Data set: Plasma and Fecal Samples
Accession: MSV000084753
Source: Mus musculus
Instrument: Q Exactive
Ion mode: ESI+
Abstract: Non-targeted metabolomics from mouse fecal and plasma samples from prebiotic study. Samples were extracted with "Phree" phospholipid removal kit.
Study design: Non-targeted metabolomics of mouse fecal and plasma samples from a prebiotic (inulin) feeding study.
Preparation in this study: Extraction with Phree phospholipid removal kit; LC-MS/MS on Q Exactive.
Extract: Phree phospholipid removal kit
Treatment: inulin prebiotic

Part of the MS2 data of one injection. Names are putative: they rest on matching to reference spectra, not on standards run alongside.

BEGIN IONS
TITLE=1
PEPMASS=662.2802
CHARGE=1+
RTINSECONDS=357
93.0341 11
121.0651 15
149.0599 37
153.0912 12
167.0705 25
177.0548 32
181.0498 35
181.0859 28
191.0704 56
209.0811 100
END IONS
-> Likely formula C33H40O13 ([M+NH4]+, ion C33H44NO13+).
Peak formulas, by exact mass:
209.0811: C11H13O4+
191.0704: C11H11O3+
181.0859: C10H13O3+
181.0498: C9H9O4+
177.0548: C10H9O3+
167.0705: C9H11O3+
153.0912: C9H13O2+
149.0599: C9H9O2+
121.0651: C8H9O+
93.0341: C6H5O+

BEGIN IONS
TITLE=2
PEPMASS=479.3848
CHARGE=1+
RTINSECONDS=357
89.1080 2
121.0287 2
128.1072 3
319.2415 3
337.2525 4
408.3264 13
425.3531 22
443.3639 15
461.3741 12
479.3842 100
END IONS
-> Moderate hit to Putrescine-CA, CC(CCC(=O)NCCCCN)C1CCC2C3C(O)CC4CC(O)CCC4(C)C3CC(O)C12C; C28H50N2O4 as [M+H]+. The formula is firmer than the structure.
Peak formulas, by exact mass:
479.3842: C28H51N2O4+ (precursor)
461.3741: C28H49N2O3+ (loss of H2O)
443.3639: C28H47N2O2+ (loss of 2 H2O)
425.3531: C28H45N2O+ (loss of 3 H2O)
408.3264: C28H42NO+ (loss of H9NO3)
128.1072: C7H14NO+
89.1080: C4H13N2+

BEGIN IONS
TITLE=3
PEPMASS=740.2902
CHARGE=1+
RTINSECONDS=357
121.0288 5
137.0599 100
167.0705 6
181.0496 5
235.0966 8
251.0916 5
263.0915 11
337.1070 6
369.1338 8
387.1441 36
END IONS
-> Likely formula C38H42O14 ([M+NH4]+, ion C38H46NO14+).
Peak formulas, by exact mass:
387.1441: C21H23O7+
369.1338: C21H21O6+
337.1070: C20H17O5+
263.0915: C14H15O5+
251.0916: C13H15O5+
235.0966: C13H15O4+
181.0496: C9H9O4+
167.0705: C9H11O3+
137.0599: C8H9O2+
121.0288: C7H5O2+

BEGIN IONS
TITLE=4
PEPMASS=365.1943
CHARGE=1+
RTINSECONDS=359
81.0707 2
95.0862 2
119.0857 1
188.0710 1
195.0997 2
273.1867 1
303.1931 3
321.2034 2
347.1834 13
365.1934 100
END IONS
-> Likely formula C18H30O6 ([M+Na]+, ion C18H30NaO6+).
Peak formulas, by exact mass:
365.1934: C18H30NaO6+ (precursor)
347.1834: C18H28NaO5+ (loss of H2O)
321.2034: C17H30NaO4+ (loss of CO2)
303.1931: C17H28NaO3+ (loss of CH2O3)
273.1867: C18H25O2+ (loss of H5NaO4)
195.0997: C9H16NaO3+
119.0857: C9H11+
95.0862: C7H11+
81.0707: C6H9+
Candidates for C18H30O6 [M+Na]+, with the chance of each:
CC(=CC(=O)O)CC1CCC(CC2OC2C(C)C(C)O)C(O)C1O, p=7%
2,3-Dinor-TXB2 (LMFA03030003), CCCCCC(O)C=CC1OC(O)CC(O)C1CC=CCC(=O)O, p=6%
CC(=CCC(O)C(C)C)C(=O)C(C)C1CCC(O)C(O)CC(=O)O1, p=4%
not listed, p=83%

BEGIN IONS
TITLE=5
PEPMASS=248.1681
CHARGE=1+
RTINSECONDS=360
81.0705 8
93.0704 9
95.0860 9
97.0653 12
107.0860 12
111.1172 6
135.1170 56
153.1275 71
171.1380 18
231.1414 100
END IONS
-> Tentative composition C12H26NO2S+.
Peak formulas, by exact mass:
231.1414: C12H23O2S+ (loss of NH3)
171.1380: C10H19O2+ (loss of C2H7NS)
153.1275: C10H17O+ (loss of C2H9NOS)
135.1170: C10H15+
111.1172: C8H15+
107.0860: C8H11+
97.0653: C6H9O+
95.0860: C7H11+
93.0704: C7H9+
81.0705: C6H9+

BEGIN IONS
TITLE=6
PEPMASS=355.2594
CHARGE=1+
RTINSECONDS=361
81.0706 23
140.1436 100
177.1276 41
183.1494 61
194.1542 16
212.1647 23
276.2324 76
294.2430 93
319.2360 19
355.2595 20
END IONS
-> Level 4: C19H35N2O4+.
Peak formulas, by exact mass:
355.2595: C19H35N2O4+ (precursor)
294.2430: C18H32NO2+ (loss of CH3NO2)
276.2324: C18H30NO+ (loss of CH5NO3)
212.1647: C12H22NO2+
194.1542: C12H20NO+
183.1494: C10H19N2O+
177.1276: C12H17O+
140.1436: C9H18N+
81.0706: C6H9+

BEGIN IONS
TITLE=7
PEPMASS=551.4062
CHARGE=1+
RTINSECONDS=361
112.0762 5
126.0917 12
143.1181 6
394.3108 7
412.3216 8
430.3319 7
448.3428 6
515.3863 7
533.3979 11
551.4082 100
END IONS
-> Likely formula C31H54N2O6 ([M+H]+, ion C31H55N2O6+). Likely class: Steroids and steroid derivatives.
Peak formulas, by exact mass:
551.4082: C31H55N2O6+ (precursor)
533.3979: C31H53N2O5+ (loss of H2O)
515.3863: C31H51N2O4+ (loss of 2 H2O)
448.3428: C27H46NO4+
430.3319: C27H44NO3+
143.1181: C7H15N2O+
126.0917: C7H12NO+
112.0762: C6H10NO+
Candidates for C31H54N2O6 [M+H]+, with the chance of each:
CC(CCC(=O)NCCCNCCCC(=O)O)C1CCC2C3C(O)CC4CC(O)CCC4(C)C3CC(O)C12C (in silico), p=15%
not listed, p=85%

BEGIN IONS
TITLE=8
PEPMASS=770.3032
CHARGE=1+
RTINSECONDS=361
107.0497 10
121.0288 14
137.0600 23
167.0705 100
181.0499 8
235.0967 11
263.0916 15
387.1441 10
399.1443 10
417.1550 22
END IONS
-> Likely formula C39H44O15 ([M+NH4]+, ion C39H48NO15+).
Peak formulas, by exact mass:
417.1550: C22H25O8+
399.1443: C22H23O7+
387.1441: C21H23O7+
263.0916: C14H15O5+
235.0967: C13H15O4+
181.0499: C9H9O4+
167.0705: C9H11O3+
137.0600: C8H9O2+
121.0288: C7H5O2+
107.0497: C7H7O+
Candidates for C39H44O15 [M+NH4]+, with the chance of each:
COc1cc(C(O)C(CO)Oc2c(OC)cc(C3OCC(C(O)c4cc(OC)c(O)c(OC)c4)C3COC(=O)c3ccc(O)cc3)cc2OC)ccc1O, p=20%
not listed, p=80%

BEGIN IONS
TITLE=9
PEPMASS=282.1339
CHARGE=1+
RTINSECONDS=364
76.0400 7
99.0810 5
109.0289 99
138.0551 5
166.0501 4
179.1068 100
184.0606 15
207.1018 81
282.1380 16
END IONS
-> Likely formula C14H19NO5 ([M+H]+, ion C14H20NO5+). Likely class: Carboxylic acids and derivatives.
Peak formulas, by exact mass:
207.1018: C12H15O3+ (loss of C2H5NO2)
184.0606: C8H10NO4+ (loss of C6H10O)
179.1068: C11H15O2+
166.0501: C8H8NO3+
138.0551: C7H8NO2+
109.0289: C6H5O2+
99.0810: C6H11O+
76.0400: C2H6NO2+

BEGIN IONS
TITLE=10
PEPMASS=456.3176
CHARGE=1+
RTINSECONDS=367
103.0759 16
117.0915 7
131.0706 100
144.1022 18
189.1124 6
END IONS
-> Likely formula C21H42O9 ([M+NH4]+, ion C21H46NO9+).
Peak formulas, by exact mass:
189.1124: C9H17O4+
131.0706: C6H11O3+
117.0915: C6H13O2+
103.0759: C5H11O2+
Candidates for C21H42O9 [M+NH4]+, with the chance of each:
CC(O)COC(C)COC(C)COC(C)COC(C)COC(C)COC(C)C(=O)O (in silico), p=19%
CC(O)COC(C)COC(C)COC(C)COC(C)COC(C)COCCC(=O)O, p=8%
not listed, p=73%

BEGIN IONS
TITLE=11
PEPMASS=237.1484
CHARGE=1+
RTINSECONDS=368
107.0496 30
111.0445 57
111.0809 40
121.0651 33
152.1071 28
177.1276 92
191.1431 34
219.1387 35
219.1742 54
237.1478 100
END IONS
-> Composition C14H21O3+; not identified further.
Peak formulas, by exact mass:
237.1478: C14H21O3+ (precursor)
219.1387: C14H19O2+ (loss of H2O)
191.1431: C13H19O+ (loss of CH2O2)
177.1276: C12H17O+ (loss of C2H4O2)
121.0651: C8H9O+
111.0809: C7H11O+
111.0445: C6H7O2+
107.0496: C7H7O+

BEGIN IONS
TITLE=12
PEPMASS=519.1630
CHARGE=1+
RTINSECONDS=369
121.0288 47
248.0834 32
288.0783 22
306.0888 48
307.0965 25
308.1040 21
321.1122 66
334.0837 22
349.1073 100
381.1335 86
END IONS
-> Composition C29H27O9+; not identified further.
Peak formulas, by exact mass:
381.1335: C22H21O6+
349.1073: C21H17O5+
334.0837: C20H14O5+•
321.1122: C20H17O4+
308.1040: C19H16O4+•
307.0965: C19H15O4+
306.0888: C19H14O4+•
288.0783: C19H12O3+•
248.0834: C17H12O2+•
121.0288: C7H5O2+

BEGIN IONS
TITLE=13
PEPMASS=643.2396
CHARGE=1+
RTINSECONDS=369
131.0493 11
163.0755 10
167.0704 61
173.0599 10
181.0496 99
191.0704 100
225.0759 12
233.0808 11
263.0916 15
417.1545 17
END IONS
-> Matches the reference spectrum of HDPP-syringaresinol. Formula C33H38O13, ion [M+H]+, structure COc1cc(C(=O)C(CO)Oc2c(OC)cc(C3OCC4C(c5cc(OC)c(O)c(OC)c5)OCC34)cc2OC)cc(OC)c1O.
Peak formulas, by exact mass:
417.1545: C22H25O8+
263.0916: C14H15O5+
233.0808: C13H13O4+
225.0759: C11H13O5+ (*C(CO)C(=O)c1cc(OC)c(O)c(OC)c1)
191.0704: C11H11O3+
181.0496: C9H9O4+ (*C(=O)c1cc(OC)c(O)c(OC)c1)
173.0599: C11H9O2+
167.0704: C9H11O3+
163.0755: C10H11O2+
131.0493: C9H7O+

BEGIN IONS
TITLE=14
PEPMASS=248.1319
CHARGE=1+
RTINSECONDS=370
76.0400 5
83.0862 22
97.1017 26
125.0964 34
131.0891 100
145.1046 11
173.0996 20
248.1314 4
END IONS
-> Composition C11H22NO3S+; not identified further. Likely class: Carboxylic acids and derivatives.
Peak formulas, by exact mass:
248.1314: C11H22NO3S+ (precursor)
173.0996: C9H17OS+ (loss of C2H5NO2)
145.1046: C8H17S+
131.0891: C7H15S+
125.0964: C8H13O+
97.1017: C7H13+
83.0862: C6H11+
76.0400: C2H6NO2+

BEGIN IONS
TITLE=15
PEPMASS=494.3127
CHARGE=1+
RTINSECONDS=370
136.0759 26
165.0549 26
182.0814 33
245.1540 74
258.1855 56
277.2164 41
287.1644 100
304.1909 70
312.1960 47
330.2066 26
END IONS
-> Composition C27H44NO7+; not identified further.
Peak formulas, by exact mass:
330.2066: C20H28NO3+
304.1909: C18H26NO3+
287.1644: C18H23O3+
277.2164: C18H29O2+
258.1855: C17H24NO+
245.1540: C16H21O2+
182.0814: C9H12NO3+
165.0549: C9H9O3+
136.0759: C8H10NO+

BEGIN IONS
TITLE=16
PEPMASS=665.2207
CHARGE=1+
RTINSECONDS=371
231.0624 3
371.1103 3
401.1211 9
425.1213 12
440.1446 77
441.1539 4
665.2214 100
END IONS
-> Likely formula C33H38O13 ([M+Na]+, ion C33H38NaO13+).
Peak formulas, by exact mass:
665.2214: C33H38NaO13+ (precursor)
440.1446: C22H25NaO8+•
425.1213: C21H22NaO8+
401.1211: C19H22NaO8+
371.1103: C18H20NaO7+
231.0624: C11H12NaO4+
Candidates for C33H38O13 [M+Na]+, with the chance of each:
HDPP-syringaresinol, COc1cc(C(=O)C(CO)Oc2c(OC)cc(C3OCC4C(c5cc(OC)c(O)c(OC)c5)OCC34)cc2OC)cc(OC)c1O (in silico), p=23%
not listed, p=77%

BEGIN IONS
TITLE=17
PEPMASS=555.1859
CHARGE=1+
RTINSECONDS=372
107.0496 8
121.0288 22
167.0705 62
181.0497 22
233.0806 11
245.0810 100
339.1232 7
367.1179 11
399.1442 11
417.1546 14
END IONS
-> Likely formula C29H30O11 ([M+H]+, ion C29H31O11+).
Peak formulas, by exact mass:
417.1546: C22H25O8+
399.1442: C22H23O7+
367.1179: C21H19O6+
339.1232: C20H19O5+
245.0810: C14H13O4+
233.0806: C13H13O4+
181.0497: C9H9O4+
167.0705: C9H11O3+
121.0288: C7H5O2+
107.0496: C7H7O+

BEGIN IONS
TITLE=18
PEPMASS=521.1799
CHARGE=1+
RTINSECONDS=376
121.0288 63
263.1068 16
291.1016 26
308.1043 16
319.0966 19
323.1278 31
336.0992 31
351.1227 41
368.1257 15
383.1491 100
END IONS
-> Composition C29H29O9+; not identified further.
Peak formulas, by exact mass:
383.1491: C22H23O6+
368.1257: C21H20O6+•
351.1227: C21H19O5+
336.0992: C20H16O5+•
323.1278: C20H19O4+
319.0966: C20H15O4+
308.1043: C19H16O4+•
291.1016: C19H15O3+
263.1068: C18H15O2+
121.0288: C7H5O2+

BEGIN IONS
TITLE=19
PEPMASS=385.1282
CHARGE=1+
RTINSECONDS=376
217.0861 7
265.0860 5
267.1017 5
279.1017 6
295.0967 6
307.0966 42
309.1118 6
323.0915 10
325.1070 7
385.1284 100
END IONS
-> Composition C21H21O7+; not identified further.
Peak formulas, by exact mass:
385.1284: C21H21O7+ (precursor)
325.1070: C19H17O5+ (loss of C2H4O2)
323.0915: C19H15O5+ (loss of C2H6O2)
309.1118: C19H17O4+ (loss of C2H4O3)
307.0966: C19H15O4+ (loss of C2H6O3)
295.0967: C18H15O4+ (loss of C3H6O3)
279.1017: C18H15O3+
267.1017: C17H15O3+
265.0860: C17H13O3+
217.0861: C13H13O3+

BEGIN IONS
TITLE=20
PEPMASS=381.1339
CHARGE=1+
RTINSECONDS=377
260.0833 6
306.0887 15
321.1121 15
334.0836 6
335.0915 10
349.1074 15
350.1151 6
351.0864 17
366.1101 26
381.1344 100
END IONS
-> Composition C22H21O6+; not identified further.
Peak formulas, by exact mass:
381.1344: C22H21O6+ (precursor)
366.1101: C21H18O6+•
351.0864: C20H15O6+ (loss of C2H6)
350.1151: C21H18O5+•
349.1074: C21H17O5+ (loss of CH4O)
335.0915: C20H15O5+ (loss of C2H6O)
334.0836: C20H14O5+•
321.1121: C20H17O4+ (loss of C2H4O2)
306.0887: C19H14O4+•
260.0833: C18H12O2+•

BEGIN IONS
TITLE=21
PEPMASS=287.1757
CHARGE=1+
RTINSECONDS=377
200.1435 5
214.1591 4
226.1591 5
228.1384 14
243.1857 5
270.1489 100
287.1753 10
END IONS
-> Likely formula C17H22N2O2 ([M+H]+, ion C17H23N2O2+).
Peak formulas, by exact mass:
287.1753: C17H23N2O2+ (precursor)
270.1489: C17H20NO2+ (loss of NH3)
243.1857: C16H23N2+ (loss of CO2)
228.1384: C15H18NO+ (loss of C2H5NO)
226.1591: C16H20N+ (loss of CH3NO2)
214.1591: C15H20N+ (loss of C2H3NO2)
200.1435: C14H18N+ (loss of C3H5NO2)

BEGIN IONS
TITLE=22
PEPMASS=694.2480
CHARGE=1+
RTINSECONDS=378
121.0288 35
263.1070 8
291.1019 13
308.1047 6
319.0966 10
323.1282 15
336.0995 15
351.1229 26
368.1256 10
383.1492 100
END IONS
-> Likely formula C36H36O13 ([M+NH4]+, ion C36H40NO13+).
Peak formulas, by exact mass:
383.1492: C22H23O6+
351.1229: C21H19O5+
336.0995: C20H16O5+•
323.1282: C20H19O4+
319.0966: C20H15O4+
291.1019: C19H15O3+
263.1070: C18H15O2+
121.0288: C7H5O2+

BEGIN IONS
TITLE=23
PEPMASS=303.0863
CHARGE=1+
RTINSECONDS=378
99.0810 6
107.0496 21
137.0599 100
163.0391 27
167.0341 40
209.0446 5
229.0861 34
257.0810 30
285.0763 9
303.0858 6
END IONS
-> Likely formula C16H14O6 ([M+H]+, ion C16H15O6+).
Peak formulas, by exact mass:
303.0858: C16H15O6+ (precursor)
285.0763: C16H13O5+ (loss of H2O)
257.0810: C15H13O4+ (loss of CH2O2)
229.0861: C14H13O3+ (loss of C2H2O3)
209.0446: C10H9O5+ (loss of C6H6O)
167.0341: C8H7O4+
163.0391: C9H7O3+
137.0599: C8H9O2+
107.0496: C7H7O+

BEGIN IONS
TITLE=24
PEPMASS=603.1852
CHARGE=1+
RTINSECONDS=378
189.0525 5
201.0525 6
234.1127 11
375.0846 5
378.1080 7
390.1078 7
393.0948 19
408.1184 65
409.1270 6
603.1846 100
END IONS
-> Likely formula C31H32O11 ([M+Na]+, ion C31H32NaO11+). Likely class: 2-arylbenzofuran flavonoids.
Peak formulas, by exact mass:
603.1846: C31H32NaO11+ (precursor)
409.1270: C21H22NaO7+
408.1184: C21H21NaO7+•
393.0948: C20H18NaO7+
390.1078: C21H19NaO6+•
378.1080: C20H19NaO6+•
375.0846: C20H16NaO6+
201.0525: C10H10NaO3+
189.0525: C9H10NaO3+
Candidates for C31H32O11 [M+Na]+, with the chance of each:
COc1cc(C(=O)C(CO)Oc2c(OC)cc(C3Oc4c(OC)cc(C=CC=O)cc4C3CO)cc2OC)ccc1O (in silico), p=16%
not listed, p=84%

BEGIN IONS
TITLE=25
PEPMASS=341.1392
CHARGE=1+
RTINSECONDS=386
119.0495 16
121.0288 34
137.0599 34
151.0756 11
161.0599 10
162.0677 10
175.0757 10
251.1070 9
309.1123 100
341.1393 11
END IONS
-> Composition C20H21O5+; not identified further.
Peak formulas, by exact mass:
341.1393: C20H21O5+ (precursor)
309.1123: C19H17O4+ (loss of CH4O)
251.1070: C17H15O2+ (loss of C3H6O3)
175.0757: C11H11O2+
161.0599: C10H9O2+
151.0756: C9H11O2+
137.0599: C8H9O2+
121.0288: C7H5O2+
119.0495: C8H7O+

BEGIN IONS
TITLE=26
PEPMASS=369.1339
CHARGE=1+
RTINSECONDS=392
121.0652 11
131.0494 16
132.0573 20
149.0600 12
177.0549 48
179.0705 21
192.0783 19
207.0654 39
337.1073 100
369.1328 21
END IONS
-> Composition C21H21O6+; not identified further.
Peak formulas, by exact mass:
369.1328: C21H21O6+ (precursor)
337.1073: C20H17O5+ (loss of CH4O)
207.0654: C11H11O4+
192.0783: C11H12O3+•
179.0705: C10H11O3+
177.0549: C10H9O3+
149.0600: C9H9O2+
132.0573: C9H8O+•
131.0494: C9H7O+
121.0652: C8H9O+

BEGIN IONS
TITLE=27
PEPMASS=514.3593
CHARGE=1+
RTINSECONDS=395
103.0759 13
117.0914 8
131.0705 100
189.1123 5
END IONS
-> Likely formula C24H48O10 ([M+NH4]+, ion C24H52NO10+).
Peak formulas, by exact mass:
189.1123: C9H17O4+
131.0705: C6H11O3+
117.0914: C6H13O2+
103.0759: C5H11O2+
Candidates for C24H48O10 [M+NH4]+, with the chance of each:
CC(O)COC(C)COC(C)COC(C)COC(C)COC(C)COC(C)COC(C)C(=O)O (in silico), p=13%
CC(O)COC(C)COC(C)COC(C)COC(C)COC(C)COC(C)COCCC(=O)O, p=10%
CC(O)COC(C)COC(C)COC(C)C(=O)OC(C)COC(C)COC(C)COC(C)CO, p=4%
not listed, p=73%

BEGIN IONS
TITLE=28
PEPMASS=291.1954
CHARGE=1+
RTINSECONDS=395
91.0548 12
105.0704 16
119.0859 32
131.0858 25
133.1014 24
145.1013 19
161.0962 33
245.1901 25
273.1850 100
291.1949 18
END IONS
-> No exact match. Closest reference: Prostaglandin A1, CCCCCC(O)C=CC1C=CC(=O)C1CCCCCCC(=O)O ([M+H-H2O]+ 319.2268), shifted by -28.0313 (-C2H4). That gives C18H27O3+. Treat the relationship as a lead only.
Peak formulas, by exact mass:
291.1949: C18H27O3+ (precursor)
273.1850: C18H25O2+ (loss of H2O)
245.1901: C17H25O+ (loss of CH2O2)
161.0962: C11H13O+
145.1013: C11H13+
133.1014: C10H13+
131.0858: C10H11+
119.0859: C9H11+
105.0704: C8H9+
91.0548: C7H7+

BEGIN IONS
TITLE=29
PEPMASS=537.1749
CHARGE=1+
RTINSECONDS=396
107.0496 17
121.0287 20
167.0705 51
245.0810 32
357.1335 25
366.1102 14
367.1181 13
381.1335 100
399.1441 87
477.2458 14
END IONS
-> Composition C29H29O10+; not identified further.
Peak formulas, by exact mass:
399.1441: C22H23O7+
381.1335: C22H21O6+
367.1181: C21H19O6+
366.1102: C21H18O6+•
357.1335: C20H21O6+
245.0810: C14H13O4+
167.0705: C9H11O3+
121.0287: C7H5O2+
107.0496: C7H7O+

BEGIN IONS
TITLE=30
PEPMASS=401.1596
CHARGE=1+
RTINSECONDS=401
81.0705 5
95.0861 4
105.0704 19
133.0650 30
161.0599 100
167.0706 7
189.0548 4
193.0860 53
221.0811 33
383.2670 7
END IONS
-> Likely formula C22H24O7 ([M+H]+, ion C22H25O7+).
Peak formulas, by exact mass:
221.0811: C12H13O4+
193.0860: C11H13O3+
189.0548: C11H9O3+
167.0706: C9H11O3+
161.0599: C10H9O2+
133.0650: C9H9O+
105.0704: C8H9+
95.0861: C7H11+
81.0705: C6H9+
Candidates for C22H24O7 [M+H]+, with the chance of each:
Brevipolide H, COc1ccc(C=CC(=O)OC(C)C(=O)C2CC2C(O)C2CC=CC(=O)O2)cc1, p=14%
not listed, p=86%

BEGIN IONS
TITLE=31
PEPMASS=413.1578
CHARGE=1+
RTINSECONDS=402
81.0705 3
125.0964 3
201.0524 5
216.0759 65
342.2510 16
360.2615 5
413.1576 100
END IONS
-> Likely formula C21H26O7 ([M+Na]+, ion C21H26NaO7+).
Peak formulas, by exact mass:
413.1576: C21H26NaO7+ (precursor)
216.0759: C11H13NaO3+•
201.0524: C10H10NaO3+
125.0964: C8H13O+
81.0705: C6H9+
Candidates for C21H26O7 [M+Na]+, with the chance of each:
C=CCc1cc(OC)c(OC(CO)C(O)c2ccc(O)c(OC)c2)c(OC)c1 (in silico), p=7%
CC=Cc1cc(OC)c(OCC(O)c2cc(OC)c(O)c(OC)c2)c(OC)c1, p=3%
not listed, p=90%

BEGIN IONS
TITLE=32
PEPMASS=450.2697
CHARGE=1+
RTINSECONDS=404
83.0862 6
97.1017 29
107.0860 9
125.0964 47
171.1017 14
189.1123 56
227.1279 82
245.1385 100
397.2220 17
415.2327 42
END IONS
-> Tentative composition C21H40NO9+.
Peak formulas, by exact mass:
415.2327: C21H35O8+ (loss of H2O + NH3)
397.2220: C21H33O7+ (loss of 2 H2O + NH3)
245.1385: C12H21O5+
227.1279: C12H19O4+
189.1123: C9H17O4+
171.1017: C9H15O3+
125.0964: C8H13O+
107.0860: C8H11+
97.1017: C7H13+
83.0862: C6H11+

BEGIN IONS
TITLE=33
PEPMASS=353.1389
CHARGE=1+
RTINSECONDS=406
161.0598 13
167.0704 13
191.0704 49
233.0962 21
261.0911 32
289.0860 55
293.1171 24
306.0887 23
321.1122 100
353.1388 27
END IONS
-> Composition C21H21O5+; not identified further.
Peak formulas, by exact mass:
353.1388: C21H21O5+ (precursor)
321.1122: C20H17O4+ (loss of CH4O)
306.0887: C19H14O4+•
293.1171: C19H17O3+ (loss of C2H4O2)
289.0860: C19H13O3+ (loss of C2H8O2)
261.0911: C18H13O2+ (loss of C3H8O3)
233.0962: C17H13O+
191.0704: C11H11O3+
167.0704: C9H11O3+
161.0598: C10H9O2+

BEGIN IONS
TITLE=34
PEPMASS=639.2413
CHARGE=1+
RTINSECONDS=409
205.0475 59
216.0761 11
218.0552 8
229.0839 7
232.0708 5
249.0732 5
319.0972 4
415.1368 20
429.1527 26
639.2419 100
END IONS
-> Likely formula C32H40O12 ([M+Na]+, ion C32H40NaO12+).
Peak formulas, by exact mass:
639.2419: C32H40NaO12+ (precursor)
429.1527: C21H26NaO8+
415.1368: C20H24NaO8+
319.0972: C20H15O4+
249.0732: C11H14NaO5+
229.0839: C12H14NaO3+
218.0552: C10H11NaO4+•
216.0761: C11H13NaO3+•
205.0475: C9H10NaO4+

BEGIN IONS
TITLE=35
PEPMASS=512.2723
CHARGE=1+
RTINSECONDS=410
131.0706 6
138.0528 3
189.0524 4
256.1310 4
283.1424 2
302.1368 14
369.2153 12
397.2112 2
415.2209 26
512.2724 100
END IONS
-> Likely formula C26H39N3O6 ([M+Na]+, ion C26H39N3NaO6+). Likely class: Carboxylic acids and derivatives.
Peak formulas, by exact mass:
512.2724: C26H39N3NaO6+ (precursor)
415.2209: C21H32N2NaO5+ (loss of C5H7NO)
397.2112: C21H30N2NaO4+
369.2153: C20H30N2NaO3+
283.1424: C15H20N2NaO2+
189.0524: C9H10NaO3+
138.0528: C5H9NNaO2+
131.0706: C6H11O3+

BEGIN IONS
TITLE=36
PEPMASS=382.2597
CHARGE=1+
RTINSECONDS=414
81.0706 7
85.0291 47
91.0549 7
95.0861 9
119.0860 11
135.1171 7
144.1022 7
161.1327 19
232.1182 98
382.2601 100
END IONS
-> Level 3: CAR 14:3;O | C21H35NO5 | [M+H]+.
Peak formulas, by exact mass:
382.2601: C21H36NO5+ (precursor)
232.1182: C10H18NO5+
161.1327: C12H17+
144.1022: C7H14NO2+
135.1171: C10H15+
119.0860: C9H11+
95.0861: C7H11+
91.0549: C7H7+
85.0291: C4H5O2+
81.0706: C6H9+

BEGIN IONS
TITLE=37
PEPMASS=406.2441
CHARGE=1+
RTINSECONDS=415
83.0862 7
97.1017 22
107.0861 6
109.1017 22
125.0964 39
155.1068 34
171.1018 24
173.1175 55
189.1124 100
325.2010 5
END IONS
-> Likely formula C19H32O8 ([M+NH4]+, ion C19H36NO8+).
Peak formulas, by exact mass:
325.2010: C18H29O5+ (loss of CH7NO3)
189.1124: C9H17O4+
173.1175: C9H17O3+
171.1018: C9H15O3+
155.1068: C9H15O2+
125.0964: C8H13O+
109.1017: C8H13+
107.0861: C8H11+
97.1017: C7H13+
83.0862: C6H11+
Candidates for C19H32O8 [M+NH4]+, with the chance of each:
9-(8-carboxyoctanoyloxymethoxy)-9-oxononanoic acid, O=C(O)CCCCCCCC(=O)OCOC(=O)CCCCCCCC(=O)O, p=20%
O=C(O)CCCCCCCC(=O)OC(CCCCCCCC(=O)O)C(=O)O (in silico), p=3%
not listed, p=77%

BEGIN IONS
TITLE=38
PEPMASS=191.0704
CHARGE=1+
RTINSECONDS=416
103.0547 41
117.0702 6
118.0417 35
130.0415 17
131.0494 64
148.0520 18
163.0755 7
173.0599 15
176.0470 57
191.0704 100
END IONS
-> Composition C11H11O3+; not identified further.
Peak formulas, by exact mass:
191.0704: C11H11O3+ (precursor)
176.0470: C10H8O3+•
173.0599: C11H9O2+ (loss of H2O)
163.0755: C10H11O2+ (loss of CO)
148.0520: C9H8O2+•
131.0494: C9H7O+ (loss of C2H4O2)
130.0415: C9H6O+•
118.0417: C8H6O+•
117.0702: C9H9+ (loss of C2H2O3)
103.0547: C8H7+ (loss of C3H4O3)
